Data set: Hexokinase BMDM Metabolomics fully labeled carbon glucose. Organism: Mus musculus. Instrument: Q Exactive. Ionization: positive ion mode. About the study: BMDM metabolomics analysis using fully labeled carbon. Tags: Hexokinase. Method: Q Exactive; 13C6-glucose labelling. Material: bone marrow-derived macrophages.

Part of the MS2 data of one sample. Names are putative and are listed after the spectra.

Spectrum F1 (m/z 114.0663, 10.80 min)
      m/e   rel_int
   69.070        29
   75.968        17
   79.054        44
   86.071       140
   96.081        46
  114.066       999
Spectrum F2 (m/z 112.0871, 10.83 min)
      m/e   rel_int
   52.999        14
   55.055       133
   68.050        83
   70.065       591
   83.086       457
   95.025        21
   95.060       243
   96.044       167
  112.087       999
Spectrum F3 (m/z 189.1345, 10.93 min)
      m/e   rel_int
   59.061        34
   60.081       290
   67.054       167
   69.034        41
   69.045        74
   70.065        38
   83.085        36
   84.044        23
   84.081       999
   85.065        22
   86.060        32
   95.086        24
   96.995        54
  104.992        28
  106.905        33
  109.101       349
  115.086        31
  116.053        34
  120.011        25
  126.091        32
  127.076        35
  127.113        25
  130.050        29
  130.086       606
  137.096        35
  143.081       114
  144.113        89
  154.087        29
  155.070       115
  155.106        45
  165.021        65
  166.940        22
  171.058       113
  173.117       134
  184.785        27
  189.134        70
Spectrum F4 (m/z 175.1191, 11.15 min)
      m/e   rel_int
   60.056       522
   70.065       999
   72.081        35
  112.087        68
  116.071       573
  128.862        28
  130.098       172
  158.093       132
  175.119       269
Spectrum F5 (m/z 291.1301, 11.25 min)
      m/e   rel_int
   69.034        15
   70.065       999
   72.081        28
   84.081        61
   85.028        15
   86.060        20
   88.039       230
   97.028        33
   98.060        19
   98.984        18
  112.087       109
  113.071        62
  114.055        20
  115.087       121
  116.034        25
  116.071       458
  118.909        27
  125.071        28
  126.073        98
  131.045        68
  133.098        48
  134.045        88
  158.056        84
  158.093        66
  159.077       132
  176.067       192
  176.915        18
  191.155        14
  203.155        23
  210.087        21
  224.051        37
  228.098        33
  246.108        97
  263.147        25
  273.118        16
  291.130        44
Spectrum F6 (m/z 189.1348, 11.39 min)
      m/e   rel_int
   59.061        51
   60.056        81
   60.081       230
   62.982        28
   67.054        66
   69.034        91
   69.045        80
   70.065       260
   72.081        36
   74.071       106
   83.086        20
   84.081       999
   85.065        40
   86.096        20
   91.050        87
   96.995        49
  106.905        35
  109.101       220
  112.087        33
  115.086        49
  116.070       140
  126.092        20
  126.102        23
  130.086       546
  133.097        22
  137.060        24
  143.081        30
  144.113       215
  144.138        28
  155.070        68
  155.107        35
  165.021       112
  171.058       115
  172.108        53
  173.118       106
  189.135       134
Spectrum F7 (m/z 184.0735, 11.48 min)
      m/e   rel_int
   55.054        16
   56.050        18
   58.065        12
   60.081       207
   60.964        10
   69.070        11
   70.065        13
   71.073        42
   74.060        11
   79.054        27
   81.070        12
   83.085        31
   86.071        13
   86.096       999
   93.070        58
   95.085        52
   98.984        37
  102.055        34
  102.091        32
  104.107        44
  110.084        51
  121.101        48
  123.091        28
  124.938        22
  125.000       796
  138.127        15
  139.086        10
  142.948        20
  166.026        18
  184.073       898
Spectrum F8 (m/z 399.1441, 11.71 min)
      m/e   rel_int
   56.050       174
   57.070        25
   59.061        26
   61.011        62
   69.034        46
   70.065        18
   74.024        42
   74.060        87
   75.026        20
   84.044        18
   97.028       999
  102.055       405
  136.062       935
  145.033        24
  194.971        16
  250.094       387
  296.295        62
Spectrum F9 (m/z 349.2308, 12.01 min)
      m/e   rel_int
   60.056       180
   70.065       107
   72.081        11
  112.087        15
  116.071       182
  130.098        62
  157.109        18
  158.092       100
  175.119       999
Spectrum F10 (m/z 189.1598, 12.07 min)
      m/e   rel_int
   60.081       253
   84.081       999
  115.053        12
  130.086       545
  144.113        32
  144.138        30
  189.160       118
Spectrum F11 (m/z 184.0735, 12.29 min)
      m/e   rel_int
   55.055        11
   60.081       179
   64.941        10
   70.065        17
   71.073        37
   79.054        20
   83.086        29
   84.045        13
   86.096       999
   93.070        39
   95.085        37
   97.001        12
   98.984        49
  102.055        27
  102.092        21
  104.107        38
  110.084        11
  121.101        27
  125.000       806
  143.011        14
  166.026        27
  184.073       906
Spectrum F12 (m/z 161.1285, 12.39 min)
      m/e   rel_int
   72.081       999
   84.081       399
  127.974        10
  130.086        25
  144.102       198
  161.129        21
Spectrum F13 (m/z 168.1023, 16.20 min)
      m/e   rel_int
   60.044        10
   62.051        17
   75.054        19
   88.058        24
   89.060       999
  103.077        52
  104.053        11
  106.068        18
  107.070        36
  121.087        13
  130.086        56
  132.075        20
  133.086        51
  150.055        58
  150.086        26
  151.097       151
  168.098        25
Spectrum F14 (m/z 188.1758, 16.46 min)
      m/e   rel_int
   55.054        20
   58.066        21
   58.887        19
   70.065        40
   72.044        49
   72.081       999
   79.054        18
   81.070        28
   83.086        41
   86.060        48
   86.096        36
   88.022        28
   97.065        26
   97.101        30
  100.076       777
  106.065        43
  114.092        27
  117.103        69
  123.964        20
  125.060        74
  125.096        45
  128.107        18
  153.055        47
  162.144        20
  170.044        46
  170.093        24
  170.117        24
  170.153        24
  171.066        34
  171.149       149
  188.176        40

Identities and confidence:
F1 (114.0663): The ion is C4H8N3O+. Possibly formed in the source.
Peak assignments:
- m/z 86.071 C3H8N3+ loss of CO
- m/z 114.066 precursor
F2 (112.0871): Ion C5H10N3+, likely [M+H]+ of C5H9N3; structure open. Estimated probability 0.97.
Chance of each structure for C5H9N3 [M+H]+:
- 2,5-dihydropyrrole-1-carboximidamide, N=C(N)N1CC=CC1 23%
- 5-imino-3,4-dihydro-2H-pyridin-6-amine, N=C1CCCN=C1N 13%
- 6-methyl-4,5-dihydropyrimidin-2-amine, CC1=NC(N)=NCC1 7%
- not listed 57%
Peak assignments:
- m/z 55.055 C4H7+ loss of CH3N3
- m/z 68.050 C4H6N+ loss of CH4N2
- m/z 70.065 C4H8N+ loss of CH2N2
- m/z 95.060 C5H7N2+ loss of NH3
- m/z 112.087 precursor
F3 (189.1345): The ion is C7H17N4O2+. Class: Carboxylic acids and derivatives. Estimated probability 1.00.
Peak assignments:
- m/z 60.081 C3H10N+ loss of C4H7N3O2
- m/z 67.054 C5H7+ loss of C2H10N4O2
- m/z 69.034 C4H5O+ loss of C3H12N4O
- m/z 69.045 C3H5N2+ loss of C4H12N2O2
- m/z 84.081 C5H10N+ loss of C2H7N3O2
- m/z 130.086 C6H12NO2+ loss of CH5N3
- m/z 143.081 C6H11N2O2+ loss of CH6N2
- m/z 144.113 C6H14N3O+ loss of CH3NO
- m/z 189.134 precursor
F4 (175.1191): Putatively Arginine (C6H14N4O2, [M+H]+): N=C(N)NCCCC(N)C(=O)O. Belongs to Organic acids and derivatives / Carboxylic acids and derivatives.
Peak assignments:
- m/z 70.065 C4H8N+ loss of C2H7N3O2
- m/z 72.081 C4H10N+ loss of C2H5N3O2
- m/z 112.087 C5H10N3+ loss of CH5NO2
- m/z 116.071 C5H10NO2+ from *CCCC(N)C(=O)O
- m/z 130.098 C5H12N3O+ loss of CH3NO
- m/z 158.093 C6H12N3O2+ loss of NH3
- m/z 175.119 precursor
F5 (291.1301): C10H18N4O6, [M+H]+: Argininosuccinic acid or an isomer (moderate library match). N=C(NCCCC(N)C(=O)O)NC(CC(=O)O)C(=O)O. Class: Organic acids and derivatives / Carboxylic acids and derivatives.
Peak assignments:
- m/z 70.065 C4H8N+
- m/z 72.081 C4H10N+
- m/z 88.039 C3H6NO2+
- m/z 112.087 C5H10N3+ loss of C5H9NO6
- m/z 113.071 C5H9N2O+ loss of C5H10N2O5
- m/z 114.055 C5H8NO2+ loss of C5H11N3O4
- m/z 115.087 C5H11N2O+ loss of C5H8N2O5
- m/z 116.071 C5H10NO2+ loss of C5H9N3O4
- m/z 131.045 C4H7N2O3+ loss of C6H12N2O3
- m/z 133.098 C5H13N2O2+ loss of C5H6N2O4
- m/z 134.045 C4H8NO4+ loss of C6H11N3O2
- m/z 158.056 C5H8N3O3+ loss of C5H11NO3
- m/z 159.077 C6H11N2O3+ loss of C4H8N2O3
- m/z 176.067 C5H10N3O4+ loss of C5H9NO2
- m/z 210.087 C9H12N3O3+ loss of CH7NO3
- m/z 228.098 C9H14N3O4+ loss of CH5NO2
- m/z 246.108 C9H16N3O5+ loss of CH3NO
- m/z 291.130 precursor
F6 (189.1348): The ion is C7H17N4O2+. Class: Carboxylic acids and derivatives.
Peak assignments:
- m/z 59.061 C2H7N2+ loss of C5H10N2O2
- m/z 60.081 C3H10N+ loss of C4H7N3O2
- m/z 67.054 C5H7+ loss of C2H10N4O2
- m/z 69.034 C4H5O+ loss of C3H12N4O
- m/z 69.045 C3H5N2+ loss of C4H12N2O2
- m/z 70.065 C4H8N+ loss of C3H9N3O2
- m/z 84.081 C5H10N+ loss of C2H7N3O2
- m/z 85.065 C5H9O+ loss of C2H8N4O
- m/z 91.050 C2H7N2O2+ loss of C5H10N2
- m/z 115.086 C5H11N2O+ loss of C2H6N2O
- m/z 116.070 C5H10NO2+ loss of C2H7N3
- m/z 130.086 C6H12NO2+ loss of CH5N3
- m/z 144.113 C6H14N3O+ loss of CH3NO
- m/z 172.108 C7H14N3O2+ loss of NH3
- m/z 189.135 precursor
F7 (184.0735): The ion is C5H15NO4P+. Class: Organonitrogen compounds.
Peak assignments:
- m/z 60.081 C3H10N+ loss of C2H5O4P
- m/z 86.096 C5H12N+ loss of H3PO4
- m/z 104.107 C5H14NO+ loss of HPO3
- m/z 125.000 C2H6O4P+ loss of C3H9N
- m/z 184.073 precursor
F8 (399.1441): Putatively S-adenosyl-L-methionine (C15H22N6O5S, [M+H]+): C[S+](CCC(N)C(=O)[O-])CC1OC(n2cnc3c(N)ncnc32)C(O)C1O. Class: Nucleosides, nucleotides, and analogues > 5-deoxyribonucleosides.
Peak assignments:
- m/z 56.050 C3H6N+
- m/z 61.011 C2H5S+
- m/z 69.034 C4H5O+
- m/z 74.024 C2H4NO2+
- m/z 74.060 C3H8NO+
- m/z 84.044 C4H6NO+
- m/z 97.028 C5H5O2+
- m/z 102.055 C4H8NO2+
- m/z 136.062 C5H6N5+ protonated adenine
- m/z 145.033 C6H9O2S+
- m/z 250.094 C10H12N5O3+ from *CC1OC(n2cnc3c(N)ncnc32)C(O)C1O
F9 (349.2308): The ion is C12H29N8O4+. Class: Carboxylic acids and derivatives. Estimated probability 0.99.
Peak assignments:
- m/z 70.065 C4H8N+
- m/z 116.071 C5H10NO2+
- m/z 130.098 C5H12N3O+
- m/z 158.092 C6H12N3O2+ loss of C6H17N5O2
- m/z 175.119 C6H15N4O2+ loss of C6H14N4O2
F10 (189.1598): The ion is C9H21N2O2+. Class: Carboxylic acids and derivatives.
Peak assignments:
- m/z 60.081 C3H10N+ loss of C6H11NO2
- m/z 84.081 C5H10N+ loss of C4H11NO2
- m/z 130.086 C6H12NO2+ loss of C3H9N
- m/z 189.160 precursor
F11 (184.0735): The ion is C5H15NO4P+. Class: Organonitrogen compounds. Estimated probability 1.00.
Peak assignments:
- m/z 60.081 C3H10N+ loss of C2H5O4P
- m/z 86.096 C5H12N+ loss of H3PO4
- m/z 98.984 H4O4P+ loss of C5H11N
- m/z 125.000 C2H6O4P+ loss of C3H9N
- m/z 184.073 precursor
F12 (161.1285): The ion is C7H17N2O2+. Class: Carboxylic acids and derivatives.
Peak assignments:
- m/z 72.081 C4H10N+ loss of C3H7NO2
- m/z 84.081 C5H10N+ loss of C2H7NO2
- m/z 144.102 C7H14NO2+ loss of NH3
- m/z 161.129 precursor
F13 (168.1023): The ion is C9H14NO2+.
Peak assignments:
- m/z 130.086 C6H12NO2+ loss of C3H2
F14 (188.1758): Tentative: N1-Acetylspermidine (C9H21N3O, [M+H]+), CC(=O)NCCCNCCCCN, or a close isomer. Compound class: Organic acids and derivatives / Carboximidic acids and derivatives.
Peak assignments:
- m/z 58.066 C3H8N+ loss of C6H14N2O
- m/z 70.065 C4H8N+ loss of C5H14N2O
- m/z 72.044 C3H6NO+ loss of C6H16N2
- m/z 72.081 C4H10N+ loss of C5H12N2O
- m/z 86.096 C5H12N+ loss of C4H10N2O
- m/z 100.076 C5H10NO+ loss of C4H12N2
- m/z 114.092 C6H12NO+ loss of C3H10N2
- m/z 117.103 C5H13N2O+ loss of C4H9N
- m/z 171.149 C9H19N2O+ loss of NH3
- m/z 188.176 precursor
